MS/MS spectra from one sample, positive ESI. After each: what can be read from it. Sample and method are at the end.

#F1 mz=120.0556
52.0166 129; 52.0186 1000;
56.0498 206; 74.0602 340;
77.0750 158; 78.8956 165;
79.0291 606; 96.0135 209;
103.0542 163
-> Ion formula C6H6N3+; adduct and structure open. tR 30.7 min. Collision energy 53.
Peaks:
  79.0291: C4H3N2+ loss of C2H3N
  52.0186: C3H2N+ loss of C3H4N2

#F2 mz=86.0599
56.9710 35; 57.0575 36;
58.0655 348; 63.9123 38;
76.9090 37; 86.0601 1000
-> Ion formula C4H8NO+; adduct and structure open. tR 30.7 min. Collision energy 53.
Peaks:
  86.0601: precursor
  58.0655: C3H8N+ loss of CO

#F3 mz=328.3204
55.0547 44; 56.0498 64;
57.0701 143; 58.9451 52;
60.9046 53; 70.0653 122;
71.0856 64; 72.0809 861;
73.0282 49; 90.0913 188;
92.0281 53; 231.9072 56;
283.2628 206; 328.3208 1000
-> Likely formula C20H41NO2 ([M+H]+, ion C20H42NO2+). Likely class: Fatty Acyls. tR 30.7 min. Collision energy 53.
Possible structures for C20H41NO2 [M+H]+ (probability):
  2-(dimethylamino)ethyl hexadecanoate, CCCCCCCCCCCCCCCC(=O)OCCN(C)C (0.16)
  1-(dimethylamino)ethyl hexadecanoate, CCCCCCCCCCCCCCCC(=O)OC(C)N(C)C (0.09)
  something else (0.75)
Peaks:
  328.3208: precursor
  283.2628: C18H35O2+ loss of C2H7N
  90.0913: C4H12NO+
  73.0282: C3H5O2+
  72.0809: C4H10N+
  71.0856: C5H11+
  70.0653: C4H8N+
  57.0701: C4H9+
  56.0498: C3H6N+
  55.0547: C4H7+

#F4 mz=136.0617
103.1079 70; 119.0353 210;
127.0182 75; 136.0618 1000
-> Ion formula C5H6N5+; adduct and structure open. tR 30.7 min. Collision energy 53.
Peaks:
  136.0618: precursor
  119.0353: C5H3N4+ loss of NH3

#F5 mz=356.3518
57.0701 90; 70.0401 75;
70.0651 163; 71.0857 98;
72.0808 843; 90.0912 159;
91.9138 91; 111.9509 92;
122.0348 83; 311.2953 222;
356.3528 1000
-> Likely formula C22H45NO2 ([M+H]+, ion C22H46NO2+). tR 30.7 min. Collision energy 53.
Possible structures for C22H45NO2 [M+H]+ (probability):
  2-(dimethylamino)ethyl octadecanoate, CCCCCCCCCCCCCCCCCC(=O)OCCN(C)C (0.28)
  1-(dimethylamino)ethyl octadecanoate, CCCCCCCCCCCCCCCCCC(=O)OC(C)N(C)C (0.04)
  something else (0.68)
Peaks:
  356.3528: precursor
  311.2953: C20H39O2+ loss of C2H7N
  90.0912: C4H12NO+
  72.0808: C4H10N+
  71.0857: C5H11+
  70.0651: C4H8N+
  57.0701: C4H9+

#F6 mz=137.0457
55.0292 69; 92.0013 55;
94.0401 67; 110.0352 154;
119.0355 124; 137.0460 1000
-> Likely formula C5H4N4O ([M+H]+, ion C5H5N4O+). tR 30.8 min. Collision energy 53.
Possible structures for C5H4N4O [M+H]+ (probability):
  Hypoxanthine, Oc1ncnc2nc[nH]c12 (0.34)
  Allopurinol, Oc1ncnc2n[nH]cc12 (0.13)
  something else (0.53)
Peaks:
  137.0460: precursor
  119.0355: C5H3N4+ loss of H2O
  110.0352: C4H4N3O+ loss of HCN
  94.0401: C4H4N3+ loss of HNCO
  92.0013: C4N2O+•
  55.0292: C2H3N2+ loss of C3H2N2O

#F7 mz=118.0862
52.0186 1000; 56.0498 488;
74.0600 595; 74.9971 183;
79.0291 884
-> Ion formula C5H12NO2+; adduct and structure open. tR 30.8 min. Collision energy 53.
Peaks:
  74.0600: C3H8NO+ loss of C2H4O
  56.0498: C3H6N+ loss of C2H6O2
  52.0186: C3H2N+ loss of C2H10O2

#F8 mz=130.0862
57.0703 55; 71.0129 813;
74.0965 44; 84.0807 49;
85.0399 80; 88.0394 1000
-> Likely formula C6H11NO2 ([M+H]+, ion C6H12NO2+). tR 30.8 min. Collision energy 53.
Possible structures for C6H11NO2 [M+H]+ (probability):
  CC(C)NC(=O)C=CO (in silico) (0.09)
  3-propoxyprop-2-enamide, CCCOC=CC(N)=O (0.03)
  3-hydroxy-N-propylprop-2-enamide, CCCNC(=O)C=CO (0.03)
  something else (0.85)
Peaks:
  88.0394: C3H6NO2+ loss of C3H6
  84.0807: C5H10N+ loss of CH2O2
  74.0965: C4H12N+ loss of C2O2
  71.0129: C3H3O2+ loss of C3H9N
  57.0703: C4H9+ loss of C2H3NO2

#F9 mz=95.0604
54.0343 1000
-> Ion formula C5H7N2+; adduct and structure open. tR 30.9 min. Collision energy 53.
Peaks:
  54.0343: C3H4N+ loss of C2H3N

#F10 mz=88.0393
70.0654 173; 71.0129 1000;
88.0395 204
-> Ion formula C3H6NO2+; adduct and structure open. tR 31.0 min. Collision energy 53.
Peaks:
  88.0395: precursor
  71.0129: C3H3O2+ loss of NH3

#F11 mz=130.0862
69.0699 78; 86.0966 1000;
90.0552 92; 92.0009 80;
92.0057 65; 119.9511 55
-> Ion formula C6H12NO2+; adduct and structure open. tR 31.0 min. Collision energy 53.
Peaks:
  90.0552: C3H8NO2+ loss of C3H4
  86.0966: C5H12N+ loss of CO2
  69.0699: C5H9+ loss of CH3NO2

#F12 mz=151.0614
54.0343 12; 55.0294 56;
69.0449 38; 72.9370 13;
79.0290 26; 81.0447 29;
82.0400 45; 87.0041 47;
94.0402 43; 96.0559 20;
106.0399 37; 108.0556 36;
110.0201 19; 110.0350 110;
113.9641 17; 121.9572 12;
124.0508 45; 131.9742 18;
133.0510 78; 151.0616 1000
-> Ion formula C6H7N4O+; adduct and structure open. Likely class: Imidazopyrimidines. tR 31.0 min. Collision energy 53.
Peaks:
  151.0616: precursor
  133.0510: C6H5N4+ loss of H2O
  124.0508: C5H6N3O+ loss of HCN
  110.0350: C4H4N3O+ loss of C2H3N
  108.0556: C5H6N3+ loss of HNCO
  106.0399: C5H4N3+ loss of CH3NO
  96.0559: C4H6N3+ loss of C2HNO
  94.0402: C4H4N3+ loss of C2H3NO
  82.0400: C3H4N3+ loss of C3H3NO
  81.0447: C4H5N2+ loss of C2H2N2O
  79.0290: C4H3N2+ loss of C2H4N2O
  69.0449: C3H5N2+ loss of C3H2N2O
  55.0294: C2H3N2+ loss of C4H4N2O
  54.0343: C3H4N+ loss of C3H3N3O

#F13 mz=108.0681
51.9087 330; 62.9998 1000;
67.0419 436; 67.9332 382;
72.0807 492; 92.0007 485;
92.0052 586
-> Not annotated. tR 31.0 min. Collision energy 53.

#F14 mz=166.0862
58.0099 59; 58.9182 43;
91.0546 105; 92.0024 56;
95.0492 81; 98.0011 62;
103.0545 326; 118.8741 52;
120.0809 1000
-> Phenylalanine, NC(Cc1ccccc1)C(=O)O; C9H11NO2, [M+H]+. No standard was run. Likely class: Carboxylic acids and derivatives. tR 31.0 min. Collision energy 53.
Possible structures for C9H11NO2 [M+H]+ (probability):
  Phenylalanine, NC(Cc1ccccc1)C(=O)O (0.93)
  something else (0.07)
Peaks:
  120.0809: C8H10N+ phenylalanine immonium
  103.0545: C8H7+ loss of CH5NO2
  95.0492: C6H7O+ loss of C3H5NO
  91.0546: C7H7+ benzyl/tropylium

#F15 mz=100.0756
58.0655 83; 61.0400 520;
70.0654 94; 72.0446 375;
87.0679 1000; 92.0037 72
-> Ion formula C5H10NO+; adduct and structure open. tR 31.1 min. Collision energy 53.
Peaks:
  72.0446: C3H6NO+ loss of C2H4
  70.0654: C4H8N+ loss of CH2O
  58.0655: C3H8N+ loss of C2H2O

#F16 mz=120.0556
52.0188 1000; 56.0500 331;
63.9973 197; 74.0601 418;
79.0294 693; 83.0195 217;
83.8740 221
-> Ion formula C6H6N3+; adduct and structure open. tR 31.1 min. Collision energy 53.
Peaks:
  79.0294: C4H3N2+ loss of C2H3N
  52.0188: C3H2N+ loss of C3H4N2

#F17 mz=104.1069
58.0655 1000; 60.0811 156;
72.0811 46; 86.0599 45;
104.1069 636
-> Ion formula C5H14NO+; adduct and structure open. tR 31.1 min. Collision energy 53.
Peaks:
  104.1069: precursor
  72.0811: C4H10N+ loss of CH4O
  60.0811: C3H10N+ loss of C2H4O
  58.0655: C3H8N+ loss of C2H6O

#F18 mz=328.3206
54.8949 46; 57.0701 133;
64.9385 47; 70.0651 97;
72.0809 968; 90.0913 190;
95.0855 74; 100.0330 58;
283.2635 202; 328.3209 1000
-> Likely formula C20H41NO2 ([M+H]+, ion C20H42NO2+). Likely class: Fatty Acyls. tR 31.1 min. Collision energy 53.
Possible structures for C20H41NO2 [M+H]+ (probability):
  2-(dimethylamino)ethyl hexadecanoate, CCCCCCCCCCCCCCCC(=O)OCCN(C)C (0.16)
  1-(dimethylamino)ethyl hexadecanoate, CCCCCCCCCCCCCCCC(=O)OC(C)N(C)C (0.09)
  something else (0.75)
Peaks:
  328.3209: precursor
  283.2635: C18H35O2+ loss of C2H7N
  95.0855: C7H11+
  90.0913: C4H12NO+
  72.0809: C4H10N+
  70.0651: C4H8N+
  57.0701: C4H9+

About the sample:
Organism or sample type: Mus musculus
Acquired on: Thermo Q Exactive Orbitrap
Sample metadata: treatment: vehicle (saline); material: duodenum intestinal content; time: 4 h after injection; treatment group: Vehicle; chromatography: HILIC; Merck SeQuant ZIC-HILIC (150 x 2.1 mm, 5 µm); sample source: Intestinal content
Study: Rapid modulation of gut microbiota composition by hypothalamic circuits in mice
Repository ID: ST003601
